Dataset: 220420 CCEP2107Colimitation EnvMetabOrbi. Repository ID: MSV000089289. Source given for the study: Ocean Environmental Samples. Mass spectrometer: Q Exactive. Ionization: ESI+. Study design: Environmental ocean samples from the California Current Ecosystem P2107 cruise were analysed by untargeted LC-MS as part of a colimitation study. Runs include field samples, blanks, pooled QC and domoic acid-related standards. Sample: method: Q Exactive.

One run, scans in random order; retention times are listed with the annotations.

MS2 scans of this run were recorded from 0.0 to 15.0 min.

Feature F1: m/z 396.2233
109.0650:13[C7H9O+] 117.0548:16[C5H9O3+] 137.0599:100[C8H9O2+] 169.0862:30[C9H13O3+] 187.0968:7[C9H15O4+] 201.1123:51[C10H17O4+ loss of C7H17NO5] 213.1124:8[C11H17O4+ loss of C6H17NO5] 333.1702:4 361.1648:10 379.1755:8
-> C17H34NO9+; most likely C17H30O9 as [M+NH4]+. No structure assigned. It comes off at 7.12 min.

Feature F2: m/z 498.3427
95.0856:41[C7H11+] 105.0701:28[C8H9+] 107.0856:30[C8H11+] 119.0855:31[C9H11+] 133.1014:32 159.1172:32[C12H15+] 161.1327:58[C12H17+] 183.1019:40[C10H15O3+] 399.2532:65[C25H35O4+ loss of C2H13NO3] 417.2638:100[C25H37O5+ loss of C2H11NO2]
-> Composition C27H48NO7+; not identified further. It comes off at 10.82 min.

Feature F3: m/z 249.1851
91.0544:23[C7H7+ loss of C9H18O2] 93.0700:52[C7H9+ loss of C9H16O2] 107.0857:31[C8H11+ loss of C8H14O2] 119.0857:31[C9H11+ loss of C7H14O2] 121.1013:53[C9H13+ loss of C7H12O2] 131.0857:22[C10H11+ loss of C6H14O2] 133.1014:39 175.1484:38[C13H19+ loss of C3H6O2] 189.1640:24[C14H21+ loss of C2H4O2] 249.1852:100[precursor]
-> Composition C16H25O2+; not identified further. It comes off at 10.64 min.

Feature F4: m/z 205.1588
91.0544:4[C7H7+ loss of C7H14O] 117.0700:5[C9H9+ loss of C5H12O] 129.0700:3 131.0857:11[C10H11+ loss of C4H10O] 135.0806:2[C9H11O+ loss of C5H10] 145.1014:12[C11H13+ loss of C3H8O] 149.0236:2 163.1120:3[C11H15O+ loss of C3H6] 173.0963:3 205.1590:100[precursor]
-> Composition C14H21O+; not identified further. It comes off at 9.78 min.

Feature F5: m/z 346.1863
161.0963:19[C11H13O+ loss of C5H15NO6] 177.0912:37[C11H13O2+ loss of C5H15NO5] 191.1070:19 205.0862:71 219.1019:25[C13H15O3+ loss of C3H13NO4] 237.1123:26[C13H17O4+ loss of C3H11NO3] 247.0968:40[C14H15O4+ loss of C2H13NO3] 251.1282:32[C14H19O4+ loss of C2H9NO3] 279.1230:100[C15H19O5+ loss of CH9NO2] 297.1336:28[C15H21O6+ loss of CH7NO]
-> C16H28NO7+; most likely C16H24O7 as [M+NH4]+. No structure assigned. It comes off at 7.00 min.

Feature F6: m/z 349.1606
128.0707:51[C6H10NO2+] 134.0603:41[C8H8NO+] 135.0442:100[C8H7O2+] 194.0813:56 195.0651:73 235.1084:39[C12H15N2O3+ loss of C2H10O5] 236.0919:36[C12H14NO4+ loss of C2H11NO4] 254.1027:35[C12H16NO5+ loss of C2H9NO3] 313.1418:46 331.1523:100
-> C14H25N2O8+; most likely C14H24N2O8 as [M+H]+. No structure assigned. It comes off at 0.98 min.

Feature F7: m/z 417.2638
93.0700:44[C7H9+] 95.0857:60[C7H11+] 105.0700:39[C8H9+] 107.0856:56[C8H11+] 109.1012:41[C8H13+] 133.1013:60 149.0961:54[C10H13O+] 151.1121:54[C10H15O+] 399.2538:100[C25H35O4+ loss of H2O] 417.2654:70[precursor]
-> Composition C25H37O5+; not identified further. It comes off at 10.40 min.

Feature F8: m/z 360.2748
81.0701:9[C6H9+] 90.0551:100[C3H8NO2+] 95.0856:11[C7H11+] 109.1013:8[C8H13+] 217.1956:8[C16H25+ loss of C3H13NO5] 234.0586:31 271.2272:10[C16H31O3+ loss of C3H7NO2] 279.1226:8 310.2378:7[C18H32NO3+ loss of CH6O2] 328.1001:28
-> C19H38NO5+; most likely C19H37NO5 as [M+H]+. No structure assigned. Class: Carboxylic acids and derivatives. It comes off at 8.72 min.

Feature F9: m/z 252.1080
97.0286:9[C5H5O2+ loss of C4H13NO5] 103.0391:9[C4H7O3+ loss of C5H11NO4] 111.0442:9[C6H7O2+ loss of C3H11NO5] 127.0391:100[C6H7O3+ loss of C3H11NO4] 139.0391:15[C7H7O3+ loss of C2H11NO4] 167.0338:9[C8H7O4+ loss of CH11NO3] 185.0447:9[C8H9O5+ loss of CH9NO2] 192.1016:10 199.0602:16[C9H11O5+ loss of 2 H2O + NH3] 234.1126:22
-> C9H18NO7+; most likely C9H14O7 as [M+NH4]+. No structure assigned. It comes off at 1.03 min.

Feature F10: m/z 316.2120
95.0857:8[C7H11+] 97.0649:13[C6H9O+] 113.0962:23[C7H13O+] 155.1068:100[C9H15O2+ loss of C7H15NO3]
-> C16H30NO5+; most likely C16H26O5 as [M+NH4]+. No structure assigned. It comes off at 7.89 min.

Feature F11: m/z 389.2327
81.0701:22[C6H9+] 93.0700:21[C7H9+] 107.0857:31[C8H11+] 109.1012:22[C8H13+] 119.0857:22[C9H11+] 133.1014:21 187.1120:100[C13H15O+] 220.9730:21 371.2217:25[C23H31O4+ loss of H2O] 389.2317:47[precursor]
-> Ion formula probably C23H33O5+. It comes off at 9.56 min.

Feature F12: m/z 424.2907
81.0701:15[C6H9+] 93.0700:17[C7H9+] 107.0856:17[C8H11+] 117.0548:48[C5H9O3+] 135.1169:49[C10H15+] 153.1275:85[C10H17O+] 169.1012:17[C13H13+] 185.1538:100[C11H21O2+] 197.1536:38[C12H21O2+] 223.1176:16[C9H19O6+]
-> C20H42NO8+; most likely C20H38O8 as [M+NH4]+. No structure assigned. It comes off at 10.02 min.

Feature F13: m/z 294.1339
188.0704:7[C11H10NO2+ loss of C4H10O3] 202.0863:10[C12H12NO2+ loss of C3H8O3] 216.1017:6[C13H14NO2+ loss of C2H6O3] 230.0814:7[C13H12NO3+ loss of C2H8O2] 234.1122:9[C13H16NO3+ loss of C2H4O2] 248.1269:6 262.1076:100[C14H16NO4+ loss of CH4O] 276.1234:17[C15H18NO4+ loss of H2O] 276.1598:7 294.1338:57[precursor]
-> C15H20NO5+; most likely C15H19NO5 as [M+H]+. No structure assigned. It comes off at 3.68 min.

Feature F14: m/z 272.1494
117.0699:35[C9H9+ loss of C4H13NO5] 131.0856:58[C10H11+ loss of C3H11NO5] 159.0806:59[C11H11O+ loss of C2H11NO4] 177.0912:100[C11H13O2+ loss of C2H9NO3] 187.0755:60[C12H11O2+ loss of CH11NO3] 191.1068:73[C12H15O2+ loss of CH7NO3] 205.0861:68[C12H13O3+ loss of CH9NO2] 223.0967:33[C12H15O4+ loss of CH7NO] 237.1124:48[C13H17O4+ loss of H2O + NH3] 255.1229:32[C13H19O5+ loss of NH3]
-> C13H22NO5+; most likely C13H18O5 as [M+NH4]+. No structure assigned. It comes off at 5.03 min.

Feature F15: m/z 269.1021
163.0754:21[C10H11O2+ loss of C3H6O4] 165.0548:48[C9H9O3+ loss of C4H8O3] 179.0704:20[C10H11O3+ loss of C3H6O3] 191.0703:100[C11H11O3+ loss of C2H6O3] 209.0810:63[C11H13O4+ loss of C2H4O2] 209.1158:15 219.0654:32[C12H11O4+ loss of CH6O2] 237.0757:19[C12H13O5+ loss of CH4O] 251.0917:23[C13H15O5+ loss of H2O] 251.1278:16
-> C13H17O6+; most likely C13H16O6 as [M+H]+. No structure assigned. It comes off at 5.25 min.

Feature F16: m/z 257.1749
91.0543:29[C7H7+ loss of C7H18O4] 105.0701:8[C8H9+ loss of C6H16O4] 117.0700:35[C9H9+ loss of C5H16O4] 119.0857:44[C9H11+ loss of C5H14O4] 133.1013:47 135.0806:10[C9H11O+ loss of C5H14O3] 143.0857:12[C11H11+ loss of C3H14O4] 161.0963:100[C11H13O+ loss of C3H12O3] 193.1225:38[C12H17O2+ loss of C2H8O2] 225.1486:21[C13H21O3+ loss of CH4O]
-> Composition C14H25O4+; not identified further. It comes off at 9.37 min.

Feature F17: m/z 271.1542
119.0857:29[C9H11+ loss of C5H12O5] 137.0963:30[C9H13O+ loss of C5H10O4] 147.0806:18[C10H11O+ loss of C4H12O4] 161.0963:17[C11H13O+ loss of C3H10O4] 165.0912:100[C10H13O2+ loss of C4H10O3] 179.1067:19[C11H15O2+ loss of C3H8O3] 197.1173:79[C11H17O3+ loss of C3H6O2] 207.1016:26[C12H15O3+ loss of C2H8O2] 221.1174:26[C13H17O3+ loss of CH6O2] 271.1537:20[precursor]
-> Composition C14H23O5+; not identified further. It comes off at 5.95 min.

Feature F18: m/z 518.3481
79.0545:8[C6H7+] 91.0544:8[C7H7+] 105.0701:8[C8H9+] 107.0857:8[C8H11+] 111.0442:14[C6H7O2+] 133.1014:9 153.0551:9[C8H9O3+] 219.1013:14[C13H15O3+] 500.3374:27[C30H46NO5+ loss of H2O] 518.3482:100[precursor]
-> Composition C30H48NO6+; not identified further. It comes off at 8.11 min.

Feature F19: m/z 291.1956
97.0649:61[C6H9O+ loss of C12H18O2] 119.0856:38[C9H11+ loss of C9H16O3] 131.0856:42[C10H11+ loss of C8H16O3] 161.0963:36[C11H13O+ loss of C7H14O2] 175.1121:43[C12H15O+ loss of C6H12O2] 217.1227:57[C14H17O2+ loss of C4H10O] 231.1383:100[C15H19O2+ loss of C3H8O] 259.1693:42 273.1849:37[C18H25O2+ loss of H2O] 291.1952:79[precursor]
-> Level 3: related to the [M+H]+ ion of 8-[3-oxo-2-[(E)-pent-2-enyl]cyclopenten-1-yl]octanoic acid, CCC=CCC1=C(CCCCCCCC(=O)O)CCC1=O, with -H2 (-2.0157 Da). Ion C18H27O3+, neutral C18H26O3. The scaffold is a hypothesis. It comes off at 9.93 min.

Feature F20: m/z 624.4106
122.0966:14[C8H12N+] 140.1071:100[C8H14NO+] 606.4010:18[C34H56NO8+ loss of H2O] 624.4115:59[precursor]
-> Level 4: C34H57NO9 | [M+H]+. It comes off at 5.51 min.

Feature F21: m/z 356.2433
90.0551:100[C3H8NO2+] 95.0856:29[C7H11+] 97.1014:17[C7H13+] 107.0856:14[C8H11+] 123.0805:14[C8H11O+] 125.0963:23[C8H13O+] 189.1124:24[C9H17O4+ loss of C10H17NO] 242.1390:59[C12H20NO4+ loss of C7H14O] 249.1852:29[C16H25O2+ loss of C3H9NO3] 282.2066:29[C16H28NO3+ loss of C3H6O2]
-> C19H34NO5+; most likely C19H33NO5 as [M+H]+. No structure assigned. Class: Carboxylic acids and derivatives. It comes off at 9.21 min.

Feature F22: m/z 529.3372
81.0701:17[C6H9+] 93.0700:15[C7H9+] 95.0492:20[C6H7O+] 107.0856:21[C8H11+] 109.0650:18[C7H9O+] 109.1013:100[C8H13+] 145.1015:12[C11H13+] 159.1169:12[C12H15+] 169.0860:19[C9H13O3+] 317.2116:14
-> Composition C28H49O9+; not identified further. This ion alone may not settle the call. It comes off at 10.13 min.

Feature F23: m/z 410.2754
81.0701:19[C6H9+] 93.0700:17[C7H9+] 95.0856:16[C7H11+] 117.0548:54[C5H9O3+] 121.1013:27[C9H13+] 139.1119:100[C9H15O+] 171.1382:93[C10H19O2+] 183.1382:34[C11H19O2+] 223.1171:16[C9H19O6+ loss of C10H21NO2] 361.2016:15
-> C19H40NO8+; most likely C19H36O8 as [M+NH4]+. No structure assigned. It comes off at 9.66 min.

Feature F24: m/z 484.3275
95.0856:100[C7H11+] 105.0701:59[C8H9+] 107.0857:76[C8H11+] 109.1013:88[C8H13+] 119.0857:59[C9H11+] 131.0856:58[C10H11+] 133.1013:90 161.1327:72[C12H17+] 183.1021:88[C10H15O3+] 417.2638:65[C25H37O5+ loss of CH9NO2]
-> C26H46NO7+; most likely C26H42O7 as [M+NH4]+. No structure assigned. It comes off at 10.33 min.

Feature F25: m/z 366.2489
81.0701:13[C6H9+] 93.0700:8[C7H9+] 95.0856:7[C7H11+] 97.0649:8[C6H9O+] 111.1169:9[C8H15+] 117.0547:31[C5H9O3+] 121.1013:22[C9H13+] 139.1118:100[C9H15O+] 171.1381:97[C10H19O2+ loss of C7H17NO5] 183.1381:17[C11H19O2+ loss of C6H17NO5]
-> C17H36NO7+; most likely C17H32O7 as [M+NH4]+. No structure assigned. It comes off at 9.69 min.

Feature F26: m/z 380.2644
93.0700:9[C7H9+] 95.0856:10[C7H11+] 97.0649:14[C6H9O+] 107.0856:13[C8H11+] 117.0547:43[C5H9O3+] 135.1169:56[C10H15+] 153.1275:100[C10H17O+] 179.0917:8[C7H15O5+] 185.1537:98[C11H21O2+ loss of C7H17NO5] 197.1536:26[C12H21O2+ loss of C6H17NO5]
-> C18H38NO7+; most likely C18H34O7 as [M+NH4]+. No structure assigned. It comes off at 10.05 min.

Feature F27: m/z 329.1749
119.0857:8[C9H11+] 135.0805:10[C9H11O+ loss of C11H14O3] 155.1069:9[C9H15O2+ loss of C11H10O2] 156.1102:6 163.0756:16[C10H11O2+ loss of C10H14O2] 191.0704:100[C11H11O3+ loss of C9H14O] 269.1548:7[C18H21O2+ loss of C2H4O2] 283.1695:6[C19H23O2+ loss of CH2O2] 311.1643:22[C20H23O3+ loss of H2O] 329.1749:37[precursor]
-> Composition C20H25O4+; not identified further. It comes off at 8.99 min.

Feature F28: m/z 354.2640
81.0701:60[C6H9+] 91.0543:54[C7H7+] 93.0700:57[C7H9+] 107.0856:55[C8H11+] 117.0700:63[C9H9+] 119.0856:57[C9H11+] 131.0856:100[C10H11+] 223.1491:58[C17H19+ loss of C3H17NO4] 277.1804:62[C17H25O3+ loss of C3H11NO] 290.1833:74
-> Composition C20H36NO4+; not identified further. It comes off at 10.59 min.

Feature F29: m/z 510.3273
85.0286:22[C4H5O2+] 95.0857:15[C7H11+] 104.1071:12 113.0234:26[C5H5O3+] 131.0341:16[C5H7O4+] 155.0341:71[C7H7O4+] 173.0448:38[C7H9O5+] 211.2059:18[C14H27O+] 285.2428:100[C17H33O3+] 303.2534:13[C17H35O4+]
-> C24H48NO10+; most likely C24H44O10 as [M+NH4]+. No structure assigned. It comes off at 10.29 min.

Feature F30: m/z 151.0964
81.0450:9[C4H5N2+ loss of C3H6N2] 83.0606:8[C4H7N2+ loss of C3H4N2] 86.0349:7 89.0598:18 110.0714:61[C5H8N3+ loss of C2H3N] 111.0793:68 122.0714:12[C6H8N3+ loss of CH3N] 124.0870:16[C6H10N3+ loss of HCN] 134.0713:28[C7H8N3+ loss of NH3] 151.0980:100[precursor]
-> Composition C7H11N4+; not identified further. May be an in-source fragment. It comes off at 10.95 min.

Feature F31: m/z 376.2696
81.0701:12[C6H9+] 90.0551:100[C3H8NO2+] 95.0856:15[C7H11+] 109.1013:12[C8H13+] 233.1902:8[C16H25O+ loss of C3H13NO5] 251.2008:14[C16H27O2+ loss of C3H11NO4] 280.2273:15[C17H30NO2+ loss of C2H8O4] 308.2223:13[C18H30NO3+ loss of CH8O3] 322.2378:7[C19H32NO3+ loss of 3 H2O] 340.2486:22[C19H34NO4+ loss of 2 H2O]
-> C19H38NO6+; most likely C19H37NO6 as [M+H]+. No structure assigned. Class: Carboxylic acids and derivatives. It comes off at 5.87 min.
